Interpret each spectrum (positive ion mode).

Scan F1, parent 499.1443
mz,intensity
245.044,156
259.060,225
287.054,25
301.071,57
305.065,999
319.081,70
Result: The ion is C22H27O13+. This ion alone may not settle the call. (p = 0.97). Retention time: 234 s.

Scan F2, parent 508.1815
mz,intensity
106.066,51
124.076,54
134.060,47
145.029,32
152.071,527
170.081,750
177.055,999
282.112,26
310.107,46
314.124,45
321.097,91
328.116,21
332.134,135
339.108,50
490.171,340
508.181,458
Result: Likely formula C24H29NO11 ([M+H]+, ion C24H30NO11+). (p = 0.95). Retention time: 238 s.
Ranked candidates for C24H29NO11 [M+H]+: COc1cc(C=CC(=O)OCC2OC(OCc3cnc(C)c(O)c3CO)C(O)C(O)C2O)ccc1O (in silico): 0.17 | not listed: 0.83

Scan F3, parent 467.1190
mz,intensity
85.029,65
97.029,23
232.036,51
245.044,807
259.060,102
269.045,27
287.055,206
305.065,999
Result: Likely formula C21H22O12 ([M+H]+, ion C21H23O12+). (p = 0.90). Retention time: 241 s.

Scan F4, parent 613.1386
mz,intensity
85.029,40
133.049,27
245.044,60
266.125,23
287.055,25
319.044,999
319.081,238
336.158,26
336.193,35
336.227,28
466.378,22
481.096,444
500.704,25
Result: Fragment formulas: 481.096 C21H21O13+, 319.081 C16H15O7+, 319.044 C15H11O8+, 245.044 C13H9O5+. Likely formula C26H28O17 ([M+H]+, ion C26H29O17+). Likely class: Flavonoids. (p = 0.94). Retention time: 247 s.

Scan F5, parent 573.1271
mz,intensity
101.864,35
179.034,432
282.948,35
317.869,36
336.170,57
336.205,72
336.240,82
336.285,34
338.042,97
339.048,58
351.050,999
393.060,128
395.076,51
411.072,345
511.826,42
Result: No annotation. Retention time: 257 s.

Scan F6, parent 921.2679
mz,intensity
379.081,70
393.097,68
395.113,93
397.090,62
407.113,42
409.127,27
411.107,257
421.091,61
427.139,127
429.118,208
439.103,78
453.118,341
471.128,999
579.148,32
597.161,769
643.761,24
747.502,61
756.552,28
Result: Unassigned. Retention time: 257 s.

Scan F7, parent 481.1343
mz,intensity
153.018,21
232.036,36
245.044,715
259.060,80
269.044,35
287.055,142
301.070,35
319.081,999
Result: Likely formula C22H24O12 ([M+H]+, ion C22H25O12+). (p = 0.98). Retention time: 258 s.

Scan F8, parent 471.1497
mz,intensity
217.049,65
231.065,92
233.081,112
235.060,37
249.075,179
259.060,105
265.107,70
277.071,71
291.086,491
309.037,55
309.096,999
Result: The ion is C21H27O12+. (p = 0.98). Retention time: 262 s.

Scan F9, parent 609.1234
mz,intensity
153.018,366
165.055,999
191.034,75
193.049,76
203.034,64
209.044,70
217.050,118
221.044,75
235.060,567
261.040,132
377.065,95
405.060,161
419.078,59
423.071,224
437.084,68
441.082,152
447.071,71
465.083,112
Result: Likely formula C30H24O14 ([M+H]+, ion C30H25O14+). (p = 0.92). Retention time: 263 s.
Ranked candidates for C30H24O14 [M+H]+: O=C1C(O)=C2c3c(C4Oc5cc(O)cc(O)c5CC4O)cc(O)c(O)c3OC23CC1(O)OC1Cc2c(O)cc(O)cc2OC13: 0.07 | Oc1cc(O)c2c(c1)OC1(c3cc(O)c(O)c(O)c3)Oc3cc4c(c(O)c3C2C1O)CC(O)C(c1cc(O)c(O)c(O)c1)O4: 0.04 | not listed: 0.89

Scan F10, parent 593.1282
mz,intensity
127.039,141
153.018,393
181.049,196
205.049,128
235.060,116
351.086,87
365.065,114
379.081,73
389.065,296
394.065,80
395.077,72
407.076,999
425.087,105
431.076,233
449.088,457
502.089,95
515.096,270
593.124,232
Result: Fragments: 449.088 C24H17O9+, 407.076 C22H15O8+. Likely formula C30H24O13 ([M+H]+, ion C30H25O13+). (p = 0.93). Retention time: 266 s.

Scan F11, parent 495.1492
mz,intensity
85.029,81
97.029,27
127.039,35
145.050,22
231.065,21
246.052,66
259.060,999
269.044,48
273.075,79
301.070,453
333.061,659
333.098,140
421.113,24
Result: The ion is C23H27O12+. (p = 0.99). Retention time: 271 s.

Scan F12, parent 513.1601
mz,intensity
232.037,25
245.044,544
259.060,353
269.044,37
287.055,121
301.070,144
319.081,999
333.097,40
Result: Likely formula C23H28O13 ([M+H]+, ion C23H29O13+). (p = 0.96). Retention time: 272 s.

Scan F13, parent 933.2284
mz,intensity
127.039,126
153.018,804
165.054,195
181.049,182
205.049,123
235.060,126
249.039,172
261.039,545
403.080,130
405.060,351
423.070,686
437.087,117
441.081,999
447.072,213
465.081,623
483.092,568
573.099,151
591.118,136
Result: Likely formula C42H44O24 ([M+H]+, ion C42H45O24+). (p = 0.90). Retention time: 275 s.

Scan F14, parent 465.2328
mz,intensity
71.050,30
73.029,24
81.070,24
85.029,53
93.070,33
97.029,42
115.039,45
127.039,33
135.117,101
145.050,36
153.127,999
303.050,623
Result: The ion is C21H37O11+. (p = 1.00). Retention time: 275 s.

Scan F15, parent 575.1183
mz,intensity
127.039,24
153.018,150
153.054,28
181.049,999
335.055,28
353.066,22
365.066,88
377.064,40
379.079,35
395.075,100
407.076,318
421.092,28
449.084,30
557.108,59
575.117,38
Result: Likely formula C30H22O12 ([M+H]+, ion C30H23O12+). (p = 0.97). Retention time: 278 s.

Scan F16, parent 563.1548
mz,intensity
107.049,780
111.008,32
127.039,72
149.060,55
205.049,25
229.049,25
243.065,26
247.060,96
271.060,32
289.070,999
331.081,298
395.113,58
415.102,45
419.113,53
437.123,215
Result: Assigned ions: 331.081 C17H15O7+, 289.070 C15H13O6+, 107.049 C7H7O+. Likely formula C30H26O11 ([M+H]+, ion C30H27O11+). (p = 0.92). Retention time: 285 s.

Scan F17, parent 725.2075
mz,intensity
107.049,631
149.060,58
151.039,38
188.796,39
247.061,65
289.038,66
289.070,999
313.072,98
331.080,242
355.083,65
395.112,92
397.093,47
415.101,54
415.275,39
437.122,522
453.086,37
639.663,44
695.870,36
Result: Likely formula C36H36O16 ([M+H]+, ion C36H37O16+). Likely class: Flavonoids. (p = 0.94). Retention time: 285 s.

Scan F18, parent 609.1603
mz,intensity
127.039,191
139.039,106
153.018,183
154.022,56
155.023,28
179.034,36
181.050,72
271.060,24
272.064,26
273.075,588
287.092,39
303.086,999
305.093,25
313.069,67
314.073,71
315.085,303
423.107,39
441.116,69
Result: Likely formula C31H28O13 ([M+H]+, ion C31H29O13+). Likely class: Flavonoids. (p = 0.95). Retention time: 289 s.

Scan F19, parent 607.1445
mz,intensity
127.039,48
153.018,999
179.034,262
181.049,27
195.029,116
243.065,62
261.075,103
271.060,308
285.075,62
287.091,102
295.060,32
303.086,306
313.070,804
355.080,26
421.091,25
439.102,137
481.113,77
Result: Assigned ions: 313.070 C17H13O6+, 153.018 C7H5O4+. Likely formula C31H26O13 ([M+H]+, ion C31H27O13+). Likely class: Flavonoids. (p = 0.91). Retention time: 290 s.

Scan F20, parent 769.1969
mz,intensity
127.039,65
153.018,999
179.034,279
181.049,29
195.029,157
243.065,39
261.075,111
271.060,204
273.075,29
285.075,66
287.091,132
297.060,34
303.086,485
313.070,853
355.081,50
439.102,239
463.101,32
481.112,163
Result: Main product ions: 439.102 C23H19O9+, 313.070 C17H13O6+, 303.086 C16H15O6+, 271.060 C15H11O5+, 179.034 C9H7O4+, 153.018 C7H5O4+. Likely formula C37H36O18 ([M+H]+, ion C37H37O18+). (p = 0.98). Retention time: 290 s.

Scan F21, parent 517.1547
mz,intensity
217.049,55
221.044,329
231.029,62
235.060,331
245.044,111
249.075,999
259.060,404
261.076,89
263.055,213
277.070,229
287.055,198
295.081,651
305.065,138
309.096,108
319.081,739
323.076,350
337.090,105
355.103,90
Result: The ion is C22H29O14+. (p = 0.99). Retention time: 291 s.

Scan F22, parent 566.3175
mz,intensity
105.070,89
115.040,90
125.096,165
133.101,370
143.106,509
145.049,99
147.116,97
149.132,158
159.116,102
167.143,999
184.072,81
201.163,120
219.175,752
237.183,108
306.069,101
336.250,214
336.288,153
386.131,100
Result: Peaks explained: 219.175 C15H23O+, 167.143 C11H19O+, 149.132 C11H17+, 143.106 C8H15O2+, 133.101 C10H13+, 125.096 C8H13O+. Likely formula C26H44O12 ([M+NH4]+, ion C26H48NO12+). (p = 0.92). Retention time: 293 s.

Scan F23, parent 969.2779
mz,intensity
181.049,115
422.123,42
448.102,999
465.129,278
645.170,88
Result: No annotation. Retention time: 293 s.

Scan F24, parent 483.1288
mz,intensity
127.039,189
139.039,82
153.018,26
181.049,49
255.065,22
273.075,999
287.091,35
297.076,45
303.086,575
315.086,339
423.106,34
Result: The ion is C25H23O10+. (p = 0.98). Retention time: 295 s.

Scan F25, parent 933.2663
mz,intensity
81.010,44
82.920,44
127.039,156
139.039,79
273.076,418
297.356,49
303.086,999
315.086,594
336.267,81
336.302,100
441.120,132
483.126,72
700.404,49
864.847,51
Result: The ion is C43H49O23+. (p = 0.93). Retention time: 295 s.

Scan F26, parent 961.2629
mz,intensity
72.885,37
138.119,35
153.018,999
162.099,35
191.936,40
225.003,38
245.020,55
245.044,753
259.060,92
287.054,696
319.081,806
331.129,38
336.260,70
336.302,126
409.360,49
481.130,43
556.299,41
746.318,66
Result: The ion is C44H49O24+. (p = 0.91). Retention time: 301 s.

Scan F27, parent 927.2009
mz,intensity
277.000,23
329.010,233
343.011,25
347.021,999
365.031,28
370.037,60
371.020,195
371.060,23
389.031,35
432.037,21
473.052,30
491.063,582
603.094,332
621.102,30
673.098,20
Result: Not annotated. Retention time: 302 s.

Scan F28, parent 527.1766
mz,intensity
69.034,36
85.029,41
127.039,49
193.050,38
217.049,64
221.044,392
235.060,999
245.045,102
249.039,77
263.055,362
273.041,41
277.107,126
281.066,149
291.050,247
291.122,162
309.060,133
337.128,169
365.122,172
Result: Fragment formulas: 263.055 C13H11O6+, 235.060 C12H11O5+, 221.044 C11H9O5+. Likely formula C24H30O13 ([M+H]+, ion C24H31O13+). (p = 0.78). Retention time: 305 s.

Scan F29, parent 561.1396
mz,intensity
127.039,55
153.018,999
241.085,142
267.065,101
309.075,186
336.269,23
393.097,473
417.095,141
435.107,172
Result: Likely formula C30H24O11 ([M+H]+, ion C30H25O11+). (p = 0.98). Retention time: 306 s.

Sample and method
Source: Malus domestica
Mass spectrometer: Orbitrap Fusion
Study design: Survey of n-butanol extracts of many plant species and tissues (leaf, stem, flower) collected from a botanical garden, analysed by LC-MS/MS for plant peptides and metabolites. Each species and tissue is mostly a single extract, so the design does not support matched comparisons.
Material: stem
Setting: botanical garden, adult live plants
Dataset: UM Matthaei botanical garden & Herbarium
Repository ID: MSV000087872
